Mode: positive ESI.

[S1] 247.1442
247.144;100[C14H19N2O2+ (precursor)]  229.134;26[C14H17N2O+ loss of H2O]  137.060;14[C8H9O2+ loss of C6H10N2]  109.065;9[C7H9O+ loss of C7H10N2O]  201.139;8[C13H17N2+ loss of CH2O2]  173.081;6  155.070;6  229.107;6  169.086;5  127.075;4[C7H11O2+ loss of C7H8N2]
The ion is C14H19N2O2+. RT = 213 s

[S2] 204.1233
109.065;100[C7H9O+ loss of C2H9NO3]  169.086;83[C9H13O3+ loss of H2O + NH3]  123.081;24[C8H11O+ loss of CH7NO3]  81.070;12[C6H9+ loss of C3H9NO4]  141.091;11[C8H13O2+ loss of CH5NO2]  111.044;9[C6H7O2+ loss of C3H11NO2]  127.075;6[C7H11O2+ loss of C2H7NO2]  187.097;4[C9H15O4+ loss of NH3]  151.075;2  79.054;2
The ion is C9H18NO4+. Likely class: Lactones. RT = 214 s

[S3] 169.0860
109.065;100[C7H9O+ loss of C2H4O2]  123.081;46[C8H11O+ loss of CH2O2]  81.070;42[C6H9+ loss of C3H4O3]  111.044;15[C6H7O2+ loss of C3H6O]  79.054;12[C6H7+ loss of C3H6O3]  169.086;12[C9H13O3+ (precursor)]  151.076;9[C9H11O2+ loss of H2O]  95.086;8[C7H11+ loss of C2H2O3]  127.075;5[C7H11O2+ loss of C2H2O]  109.101;5
The ion is C9H13O3+. Possibly an in-source product of S2. RT = 214 s

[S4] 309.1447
309.145;100[C15H21N2O5+ (precursor)]  291.134;43[C15H19N2O4+ loss of H2O]  291.098;19  265.155;16[C14H21N2O3+ loss of CO2]  247.144;11[C14H19N2O2+ loss of CH2O3]  292.120;10  263.139;9[C14H19N2O3+ loss of CH2O2]  292.082;9  230.118;8[C14H16NO2+ loss of CH5NO3]  163.075;7[C10H11O2+ loss of C5H10N2O3]
The ion is C15H21N2O5+. RT = 214 s

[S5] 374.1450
339.108;100[C16H19O8+ loss of H2O + NH3]  321.097;64[C16H17O7+ loss of 2 H2O + NH3]  293.102;52[C15H17O6+ loss of CH7NO3]  275.092;38[C15H15O5+ loss of CH9NO4]  357.119;33[C16H21O9+ loss of NH3]  311.113;32[C15H19O7+ loss of CH5NO2]  339.145;29  247.097;28[C14H15O4+ loss of C2H9NO5]  303.086;25[C16H15O6+ loss of H9NO3]  321.134;24
The ion is C16H24NO9+. RT = 214 s

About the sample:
MS platform: Q Exactive
Preparation in this study: Dissolved organic matter, solid-phase extracted (PPL); LC-MS/MS on Q Exactive, positive mode.
Sample: method: Q Exactive, positive mode, MS2; material: dissolved organic matter
Dataset: DOM Interlab-LCMS Lab1
Accession: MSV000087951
